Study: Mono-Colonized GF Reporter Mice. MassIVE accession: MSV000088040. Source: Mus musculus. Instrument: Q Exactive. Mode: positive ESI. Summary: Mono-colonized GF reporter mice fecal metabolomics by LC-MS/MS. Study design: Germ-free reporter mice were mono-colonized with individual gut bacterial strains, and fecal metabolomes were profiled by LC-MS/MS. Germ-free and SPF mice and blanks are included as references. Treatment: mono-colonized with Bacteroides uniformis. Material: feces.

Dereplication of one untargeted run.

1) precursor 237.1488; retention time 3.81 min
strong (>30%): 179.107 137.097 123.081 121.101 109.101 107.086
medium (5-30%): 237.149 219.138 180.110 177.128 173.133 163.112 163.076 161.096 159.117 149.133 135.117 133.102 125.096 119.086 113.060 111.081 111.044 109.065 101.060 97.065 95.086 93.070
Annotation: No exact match. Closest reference: Eremofortin B, C=C(C)C1CC2(C)C(=CC1=O)C1OC1C(O)C2C ([M+H]+ 249.1485), shifted by -12.0000 (-C). (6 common, 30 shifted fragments) Ion C14H21O3+, neutral C14H20O3. The link is tentative.
Peak formulas, by exact mass: 93.070 C7H9+; 95.086 C7H11+; 97.065 C6H9O+; 107.086 C8H11+; 109.065 C7H9O+; 109.101 C8H13+; 111.081 C7H11O+; 119.086 C9H11+; 125.096 C8H13O+; 133.102 C10H13+; 135.117 C10H15+; 149.133 C11H17+ (C3H4O3 lost); 159.117 C12H15+ (C2H6O3 lost); 161.096 C11H13O+ (C3H8O2 lost); 163.076 C10H11O2+ (C4H10O lost); 163.112 C11H15O+ (C3H6O2 lost); 173.133 C13H17+ (CH2O2 + H2O lost); 177.128 C12H17O+ (C2H4O2 lost); 179.107 C11H15O2+ (C3H6O lost); 219.138 C14H19O2+ (H2O lost); 237.149 precursor

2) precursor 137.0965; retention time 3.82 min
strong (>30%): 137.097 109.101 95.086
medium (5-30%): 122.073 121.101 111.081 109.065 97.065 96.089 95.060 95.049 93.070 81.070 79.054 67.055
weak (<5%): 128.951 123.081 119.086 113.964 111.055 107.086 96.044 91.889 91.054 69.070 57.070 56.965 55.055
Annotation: The ion is C9H13O+. Co-elutes with 1, which gives this ion as a fragment: possibly formed in the source.
Peak formulas, by exact mass: 55.055 C4H7+ (C5H6O lost); 57.070 C4H9+ (C5H4O lost); 67.055 C5H7+ (C4H6O lost); 79.054 C6H7+ (C3H6O lost); 81.070 C6H9+ (C3H4O lost); 91.054 C7H7+ (C2H6O lost); 93.070 C7H9+ (C2H4O lost); 95.049 C6H7O+ (C3H6 lost); 95.086 C7H11+ (C2H2O lost); 97.065 C6H9O+ (C3H4 lost); 107.086 C8H11+ (CH2O lost); 109.065 C7H9O+ (C2H4 lost); 109.101 C8H13+ (CO lost); 111.081 C7H11O+ (C2H2 lost); 119.086 C9H11+ (H2O lost); 122.073 C8H10O+•

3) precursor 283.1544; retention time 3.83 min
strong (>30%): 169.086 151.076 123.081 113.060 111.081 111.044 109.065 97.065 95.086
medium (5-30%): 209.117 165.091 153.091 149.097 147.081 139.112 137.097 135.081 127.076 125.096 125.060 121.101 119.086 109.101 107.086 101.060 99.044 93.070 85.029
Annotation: The ion is C15H23O5+.
Peak formulas, by exact mass: 85.029 C4H5O2+; 93.070 C7H9+; 95.086 C7H11+; 97.065 C6H9O+; 99.044 C5H7O2+; 101.060 C5H9O2+; 107.086 C8H11+; 109.065 C7H9O+; 109.101 C8H13+; 111.044 C6H7O2+; 111.081 C7H11O+; 113.060 C6H9O2+; 119.086 C9H11+; 125.060 C7H9O2+; 125.096 C8H13O+; 127.076 C7H11O2+; 135.081 C9H11O+; 139.112 C9H15O+; 147.081 C10H11O+; 149.097 C10H13O+; 151.076 C9H11O2+; 153.091 C9H13O2+; 165.091 C10H13O2+; 169.086 C9H13O3+; 209.117 C12H17O3+ (C3H6O2 lost)

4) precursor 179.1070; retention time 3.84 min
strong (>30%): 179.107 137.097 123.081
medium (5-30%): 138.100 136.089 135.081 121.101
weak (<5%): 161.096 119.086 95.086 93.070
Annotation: The ion is C11H15O2+.
Peak formulas, by exact mass: 95.086 C7H11+ (C4H4O2 lost); 135.081 C9H11O+ (C2H4O lost); 136.089 C9H12O+•; 179.107 precursor

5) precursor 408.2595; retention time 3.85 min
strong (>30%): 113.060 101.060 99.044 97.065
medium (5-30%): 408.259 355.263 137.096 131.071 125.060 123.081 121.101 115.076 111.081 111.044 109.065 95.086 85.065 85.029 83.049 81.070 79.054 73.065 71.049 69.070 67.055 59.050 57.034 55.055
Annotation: C19H38NO8+; most likely C19H34O8 as [M+NH4]+. No structure assigned.
Peak formulas, by exact mass: 55.055 C4H7+; 57.034 C3H5O+; 59.050 C3H7O+; 67.055 C5H7+; 69.070 C5H9+; 71.049 C4H7O+; 73.065 C4H9O+; 79.054 C6H7+; 81.070 C6H9+; 83.049 C5H7O+; 85.029 C4H5O2+; 85.065 C5H9O+; 95.086 C7H11+; 97.065 C6H9O+; 99.044 C5H7O2+; 101.060 C5H9O2+; 109.065 C7H9O+; 111.044 C6H7O2+; 111.081 C7H11O+; 113.060 C6H9O2+; 115.076 C6H11O2+; 125.060 C7H9O2+; 131.071 C6H11O3+; 408.259 precursor

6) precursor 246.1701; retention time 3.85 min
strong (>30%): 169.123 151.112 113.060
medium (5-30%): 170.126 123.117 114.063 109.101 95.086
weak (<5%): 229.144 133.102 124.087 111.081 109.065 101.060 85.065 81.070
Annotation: C12H24NO4+; most likely C12H20O4 as [M+NH4]+. No structure assigned.
Peak formulas, by exact mass: 95.086 C7H11+; 101.060 C5H9O2+; 109.101 C8H13+; 113.060 C6H9O2+; 123.117 C9H15+; 151.112 C10H15O+ (C2H9NO3 lost); 169.123 C10H17O2+ (C2H7NO2 lost)

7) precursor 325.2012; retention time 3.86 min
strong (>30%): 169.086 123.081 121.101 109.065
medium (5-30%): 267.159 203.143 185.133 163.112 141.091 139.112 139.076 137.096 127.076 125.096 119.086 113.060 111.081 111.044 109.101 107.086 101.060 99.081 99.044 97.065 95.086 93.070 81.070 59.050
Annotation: The ion is C18H29O5+.
Peak formulas, by exact mass: 59.050 C3H7O+; 81.070 C6H9+; 93.070 C7H9+; 95.086 C7H11+; 97.065 C6H9O+; 99.044 C5H7O2+; 99.081 C6H11O+; 101.060 C5H9O2+; 107.086 C8H11+; 109.065 C7H9O+; 109.101 C8H13+; 111.044 C6H7O2+; 111.081 C7H11O+; 113.060 C6H9O2+; 119.086 C9H11+; 125.096 C8H13O+; 127.076 C7H11O2+; 139.076 C8H11O2+; 139.112 C9H15O+; 141.091 C8H13O2+; 163.112 C11H15O+; 169.086 C9H13O3+; 203.143 C14H19O+; 267.159 C15H23O4+ (C3H6O lost)

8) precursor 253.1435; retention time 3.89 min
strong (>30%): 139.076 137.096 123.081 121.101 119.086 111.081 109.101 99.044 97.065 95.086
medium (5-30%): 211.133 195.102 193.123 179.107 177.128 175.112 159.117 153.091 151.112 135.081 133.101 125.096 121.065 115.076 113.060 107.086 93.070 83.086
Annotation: The ion is C14H21O4+.
Peak formulas, by exact mass: 83.086 C6H11+; 93.070 C7H9+; 95.086 C7H11+; 97.065 C6H9O+; 99.044 C5H7O2+; 107.086 C8H11+; 109.101 C8H13+; 111.081 C7H11O+; 113.060 C6H9O2+; 115.076 C6H11O2+; 119.086 C9H11+; 121.065 C8H9O+; 125.096 C8H13O+; 133.101 C10H13+; 135.081 C9H11O+; 139.076 C8H11O2+; 151.112 C10H15O+; 153.091 C9H13O2+; 159.117 C12H15+ (C2H6O4 lost); 175.112 C12H15O+ (C2H6O3 lost); 177.128 C12H17O+ (C2H4O3 lost); 179.107 C11H15O2+ (C3H6O2 lost); 193.123 C12H17O2+ (C2H4O2 lost); 195.102 C11H15O3+ (C3H6O lost); 211.133 C12H19O3+ (C2H2O lost)

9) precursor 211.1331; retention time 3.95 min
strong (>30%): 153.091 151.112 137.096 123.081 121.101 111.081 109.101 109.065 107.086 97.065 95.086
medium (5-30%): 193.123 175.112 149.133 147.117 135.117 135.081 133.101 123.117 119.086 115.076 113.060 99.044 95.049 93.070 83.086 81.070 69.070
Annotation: The ion is C12H19O3+. May be an in-source fragment of 8.
Peak formulas, by exact mass: 69.070 C5H9+; 81.070 C6H9+; 83.086 C6H11+; 93.070 C7H9+; 95.049 C6H7O+; 95.086 C7H11+; 97.065 C6H9O+; 99.044 C5H7O2+; 107.086 C8H11+; 109.065 C7H9O+; 109.101 C8H13+; 111.081 C7H11O+; 113.060 C6H9O2+ (C6H10O lost); 115.076 C6H11O2+ (C6H8O lost); 119.086 C9H11+ (C3H8O3 lost); 123.117 C9H15+ (C3H4O3 lost); 133.101 C10H13+ (C2H6O3 lost); 135.081 C9H11O+ (C3H8O2 lost); 135.117 C10H15+ (C2H4O3 lost); 147.117 C11H15+ (CH2O2 + H2O lost); 149.133 C11H17+ (CH2O3 lost); 151.112 C10H15O+ (C2H4O2 lost); 153.091 C9H13O2+ (C3H6O lost); 175.112 C12H15O+ (2 H2O lost); 193.123 C12H17O2+ (H2O lost)

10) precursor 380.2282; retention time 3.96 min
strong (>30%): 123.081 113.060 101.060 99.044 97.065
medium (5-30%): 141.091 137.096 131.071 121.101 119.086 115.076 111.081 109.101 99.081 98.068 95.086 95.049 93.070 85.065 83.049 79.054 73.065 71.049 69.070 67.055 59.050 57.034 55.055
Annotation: C17H34NO8+; most likely C17H30O8 as [M+NH4]+. No structure assigned.
Peak formulas, by exact mass: 55.055 C4H7+; 57.034 C3H5O+; 59.050 C3H7O+; 67.055 C5H7+; 69.070 C5H9+; 71.049 C4H7O+; 73.065 C4H9O+; 79.054 C6H7+; 83.049 C5H7O+; 85.065 C5H9O+; 93.070 C7H9+; 95.049 C6H7O+; 95.086 C7H11+; 97.065 C6H9O+; 99.044 C5H7O2+; 99.081 C6H11O+; 101.060 C5H9O2+; 109.101 C8H13+; 111.081 C7H11O+; 113.060 C6H9O2+; 115.076 C6H11O2+; 119.086 C9H11+; 131.071 C6H11O3+; 141.091 C8H13O2+

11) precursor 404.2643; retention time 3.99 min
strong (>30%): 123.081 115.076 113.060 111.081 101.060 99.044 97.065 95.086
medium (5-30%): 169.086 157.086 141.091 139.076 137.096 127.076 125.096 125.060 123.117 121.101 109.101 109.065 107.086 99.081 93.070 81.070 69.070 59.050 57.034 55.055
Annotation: C20H38NO7+; most likely C20H34O7 as [M+NH4]+. No structure assigned.
Peak formulas, by exact mass: 55.055 C4H7+; 57.034 C3H5O+; 59.050 C3H7O+; 69.070 C5H9+; 81.070 C6H9+; 93.070 C7H9+; 95.086 C7H11+; 97.065 C6H9O+; 99.044 C5H7O2+; 99.081 C6H11O+; 101.060 C5H9O2+; 107.086 C8H11+; 109.065 C7H9O+; 109.101 C8H13+; 111.081 C7H11O+; 113.060 C6H9O2+; 115.076 C6H11O2+; 123.117 C9H15+; 125.060 C7H9O2+; 125.096 C8H13O+; 127.076 C7H11O2+; 139.076 C8H11O2+; 141.091 C8H13O2+; 157.086 C8H13O3+; 169.086 C9H13O3+

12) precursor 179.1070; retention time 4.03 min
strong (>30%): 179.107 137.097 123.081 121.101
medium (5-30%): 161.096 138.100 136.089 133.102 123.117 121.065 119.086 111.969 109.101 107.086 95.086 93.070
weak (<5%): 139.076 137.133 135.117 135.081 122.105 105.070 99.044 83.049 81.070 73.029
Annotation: The ion is C11H15O2+.
Peak formulas, by exact mass: 81.070 C6H9+ (C5H6O2 lost); 93.070 C7H9+ (C4H6O2 lost); 95.086 C7H11+ (C4H4O2 lost); 99.044 C5H7O2+ (C6H8 lost); 107.086 C8H11+ (C3H4O2 lost); 109.101 C8H13+ (C3H2O2 lost); 119.086 C9H11+ (C2H4O2 lost); 121.065 C8H9O+ (C3H6O lost); 123.117 C9H15+ (C2O2 lost); 133.102 C10H13+ (CH2O2 lost); 135.081 C9H11O+ (C2H4O lost); 135.117 C10H15+ (CO2 lost); 139.076 C8H11O2+ (C3H4 lost); 161.096 C11H13O+ (H2O lost); 179.107 precursor
